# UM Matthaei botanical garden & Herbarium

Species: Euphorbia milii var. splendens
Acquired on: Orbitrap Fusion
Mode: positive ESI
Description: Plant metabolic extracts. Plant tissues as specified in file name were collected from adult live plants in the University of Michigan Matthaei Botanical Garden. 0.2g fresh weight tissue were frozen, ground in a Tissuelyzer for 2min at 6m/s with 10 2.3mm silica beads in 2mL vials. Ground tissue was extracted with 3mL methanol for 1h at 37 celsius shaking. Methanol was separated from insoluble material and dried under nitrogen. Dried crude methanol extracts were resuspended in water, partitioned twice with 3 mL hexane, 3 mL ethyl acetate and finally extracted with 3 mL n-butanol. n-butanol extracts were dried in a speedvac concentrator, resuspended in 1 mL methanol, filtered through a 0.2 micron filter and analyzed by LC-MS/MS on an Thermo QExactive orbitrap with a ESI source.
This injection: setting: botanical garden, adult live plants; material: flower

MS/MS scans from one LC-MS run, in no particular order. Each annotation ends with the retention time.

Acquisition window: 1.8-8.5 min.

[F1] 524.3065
69.034 109
85.029 94 C4H5O2+
87.045 237 C4H7O2+
97.029 289 C5H5O2+
115.039 741 C5H7O3+
121.102 64 C9H13+
133.049 540 C5H9O4+
145.050 149 C6H9O4+
150.077 81 C5H12NO4+
177.164 999 C13H21+
195.174 436 C13H23O+
238.871 57
256.183 55
309.207 60
337.301 76
337.336 125
401.682 64
[F2] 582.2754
59.047 42
69.035 38
81.070 999 C6H9+
85.029 312 C4H5O2+
87.009 116 C3H3O3+
95.086 112 C7H11+
97.029 205 C5H5O2+
99.045 50 C5H7O2+
105.019 635 C3H5O4+
109.029 172 C6H5O2+
127.039 659 C6H7O3+
137.132 345 C10H17+
145.049 328 C6H9O4+
159.030 71 C6H7O5+
213.039 55 C9H9O6+
231.050 265 C9H11O7+
249.061 108 C9H13O8+
337.391 64
409.203 39
450.136 41
548.522 55
555.730 47
[F3] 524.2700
69.034 71 C4H5O+
81.070 37 C6H9+
85.029 71 C4H5O2+
87.045 109 C4H7O2+
93.070 90 C7H9+
95.086 47 C7H11+
97.029 108 C5H5O2+
115.039 312 C5H7O3+
127.039 37
133.049 293 C5H9O4+
133.101 77 C10H13+
135.081 39 C9H11O+
135.117 564 C10H15+
139.076 69 C8H11O2+
145.050 51
149.132 80 C11H17+
150.076 61
153.091 78 C9H13O2+
159.117 105 C12H15+
177.127 593 C12H17O+
195.138 999 C12H19O2+
213.148 38
[F4] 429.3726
57.071 111 C4H9+
71.086 94 C5H11+
81.070 33
83.086 30
85.102 59 C6H13+
95.086 36
97.102 35
149.096 68 C10H13O+
163.112 233 C11H15O+
165.091 999 C10H13O2+
175.111 58 C12H15O+
177.090 131
191.106 89 C12H15O2+
201.127 38
205.122 111 C13H17O2+
219.138 90 C14H19O2+
233.154 39
289.217 37
303.231 32
401.341 41 C27H45O2+ (loss of C2H4)
411.363 36
429.372 540 precursor
[F5] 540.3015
69.034 65 C4H5O+
83.086 52 C6H11+
85.029 83 C4H5O2+
87.045 142 C4H7O2+
95.086 82 C7H11+
97.029 181 C5H5O2+
97.102 60 C7H13+
109.102 82 C8H13+
115.039 429 C5H7O3+
119.086 40
129.091 35
133.049 400 C5H9O4+
133.101 56 C10H13+
135.117 34
145.050 56 C6H9O4+
147.117 37
150.076 85 C5H12NO4+
151.148 94 C11H19+
175.148 577 C13H19+
193.159 999 C13H21O+
211.169 268 C13H23O2+
229.180 288 C13H25O3+
[F6] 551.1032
69.034 56 C4H5O+
85.029 62 C4H5O2+
99.044 51 C5H7O2+
105.018 55 C3H5O4+
109.029 118 C6H5O2+
125.950 39
127.039 152 C6H7O3+
159.029 85 C6H7O5+
281.300 43
303.050 999 C15H11O7+
337.332 91
[F7] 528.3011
69.034 54 C4H5O+
85.029 45 C4H5O2+
87.044 78 C4H7O2+
97.029 108 C5H5O2+
115.039 262 C5H7O3+
133.050 212 C5H9O4+
145.049 40 C6H9O4+
163.148 134 C12H19+
181.158 279 C12H21O+
199.169 999 C12H23O2+
[F8] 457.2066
85.029 57 C4H5O2+
109.029 33
127.039 72 C6H7O3+
137.096 68 C9H13O+
149.132 33
151.112 104 C10H15O+
165.127 105 C11H17O+
191.142 56 C13H19O+
193.158 31
209.153 999 C13H21O2+
337.385 34
[F9] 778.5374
146.982 60
184.073 999 C5H15NO4P+
573.488 38
595.470 164 C32H68O7P+
719.461 96
778.534 290 precursor
[F10] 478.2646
60.887 36
69.034 64 C4H5O+
85.029 526 C4H5O2+
87.008 135 C3H3O3+
95.086 53 C7H11+
97.029 125 C5H5O2+
99.044 89 C5H7O2+
105.018 678 C3H5O4+
109.029 133 C6H5O2+
121.101 77 C9H13+
127.039 558 C6H7O3+
145.049 312 C6H9O4+
147.028 52 C5H7O5+
148.127 43
159.028 43 C6H7O5+
177.164 999 C13H21+
195.174 466 C13H23O+
231.050 273 C9H11O7+
247.942 42
249.060 146 C9H13O8+
254.092 47
394.290 47
[F11] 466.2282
69.034 142 C4H5O+
81.070 96 C6H9+
85.029 495 C4H5O2+
87.008 128 C3H3O3+
97.029 108 C5H5O2+
105.012 77
105.018 392 C3H5O4+
105.071 125 C8H9+
109.029 151 C6H5O2+
121.101 140 C9H13+
123.117 999 C9H15+
127.039 490 C6H7O3+
145.050 361 C6H9O4+
147.117 677 C11H15+
165.127 981 C11H17O+
183.138 324 C11H19O2+
231.049 161 C9H11O7+
304.051 80
331.838 88
337.375 107
337.413 186
397.876 85
[F12] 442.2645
61.029 108 C2H5O2+
69.034 170 C4H5O+
73.029 600 C3H5O2+
85.029 891 C4H5O2+
91.039 42 C3H7O3+
97.029 599 C5H5O2+
109.029 71 C6H5O2+
115.039 376 C5H7O3+
127.039 482 C6H7O3+
133.050 511 C5H9O4+
145.049 999 C6H9O4+
163.060 293 C6H11O5+
199.060 49 C9H11O5+
209.255 51
223.060 75 C11H11O5+
241.070 103 C11H13O6+
255.208 44
259.081 109
295.103 51
314.994 42
[F13] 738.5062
67.055 102 C5H7+
69.070 35
79.055 44 C6H7+
81.070 153 C6H9+
83.086 31
93.070 80 C7H9+
95.086 142 C7H11+
107.086 58 C8H11+
109.101 80 C8H13+
119.086 34
121.101 76 C9H13+
123.117 47 C9H15+
133.101 31
135.117 68 C10H15+
161.133 30
261.221 32
263.237 39
597.487 999 C39H65O4+
[F14] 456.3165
59.050 382 C3H7O+
103.076 105 C5H11O2+
115.076 38
117.092 70 C6H13O2+
131.070 999 C6H11O3+
175.133 31
189.113 51 C9H17O4+
445.973 31
[F15] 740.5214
67.055 84 C5H7+
69.071 34
81.070 149 C6H9+
83.086 31
93.070 36
95.086 124 C7H11+
109.101 66 C8H13+
121.101 44 C9H13+
123.117 70 C9H15+
161.132 30
263.237 76 C18H31O+
306.279 51 C20H36NO+
337.273 47 C21H37O3+
599.503 999 C39H67O4+

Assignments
F1 (524.3065): Level 2: C24H42O11 | [M+NH4]+ | CC(O)C=CC1C(C)CC(OC2OC(COC3OCC(O)(CO)C3O)C(O)C(O)C2O)CC1(C)C No standard was run, so an isomer is possible. Elutes at 4.7 min.
F2 (582.2754): C25H44NO14+; most likely C25H40O14 as [M+NH4]+. No structure assigned. Elutes at 5.7 min.
F3 (524.2700): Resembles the [M+NH4]+ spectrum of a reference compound (CC(C=CC1(O)C(C)CC(=O)CC1(C)C)OC1OC(COC2OCC(O)C(O)C2O)C(O)C(O)C1O, m/z 538.2858); the precursor differs by -CH2. Formula C23H38O12, [M+NH4]+. Treat the relationship as a lead only. Elutes at 4.9 min.
F4 (429.3726): Composition C29H49O2+; not identified further. Class: Prenol lipids. Elutes at 8.1 min.
F5 (540.3015): C24H46NO12+; most likely C24H42O12 as [M+NH4]+. No structure assigned. Estimated probability 0.97. Elutes at 5.3 min.
F6 (551.1032): Level 2: Quercetin 3-O-malonylglucoside | C24H22O15 | [M+H]+ | O=C(O)CC(=O)OCC1OC(Oc2c(-c3ccc(O)c(O)c3)oc3cc(O)cc(O)c3c2=O)C(O)C(O)C1O A positional isomer or stereoisomer could give the same spectrum. Compound class: Phenylpropanoids and polyketides > Flavonoids. Elutes at 4.7 min.
F7 (528.3011): C23H46NO12+; most likely C23H42O12 as [M+NH4]+. No structure assigned. Estimated probability 0.73. Elutes at 5.2 min.
F8 (457.2066): C22H33O10+; most likely C22H32O10 as [M+H]+. No structure assigned. Estimated probability 0.93. Elutes at 5.0 min.
Candidates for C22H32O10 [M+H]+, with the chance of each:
  CC1=CC(=O)CC(C)(C)C1C=CC(C)OC1OC(COC(=O)CC(=O)O)C(O)C(O)C1O (in silico): 15%
  not listed: 85%
F9 (778.5374): [M+H]+ of PC 36:6, C44H76NO8P. Estimated probability 0.97. Elutes at 8.3 min.
F10 (478.2646): C22H40NO10+; most likely C22H36O10 as [M+NH4]+. No structure assigned. Estimated probability 0.96. Elutes at 5.3 min.
F11 (466.2282): C20H36NO11+; most likely C20H32O11 as [M+NH4]+. No structure assigned. Estimated probability 0.96. Elutes at 5.1 min.
F12 (442.2645): [M+NH4]+, C19H36O10, CCCCCCCCOC1OC(COC2OCC(O)C(O)C2O)C(O)C(O)C1O, 2-octoxy-6-[[(2S,3R,4S,5R)-3,4,5-trihydroxyoxan-2-yl]oxymethyl]oxane-3,4,5-triol [level 2] No standard was run, so an isomer is possible. Elutes at 5.5 min.
F13 (738.5062): Fragments are those of a phosphatidylethanolamine. Mass fits PE 36:5, C41H72NO8P, as [M+H]+. Elutes at 8.0 min.
F14 (456.3165): C21H46NO9+; most likely C21H42O9 as [M+NH4]+. No structure assigned. Class: Organooxygen compounds. Estimated probability 0.99. Elutes at 6.3 min.
Candidates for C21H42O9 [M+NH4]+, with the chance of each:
  CC(O)COC(C)COC(C)COC(C)COC(C)COC(C)COC(C)C(=O)O (in silico): 15%
  CC(O)COC(C)COC(C)COC(C)COC(C)COC(C)COCCC(=O)O: 5%
  not listed: 80%
F15 (740.5214): Fragments are those of a phosphatidylethanolamine. Mass fits PE 36:4, C41H74NO8P, as [M+H]+. Only the total of carbons and double bonds is known. Elutes at 8.4 min.
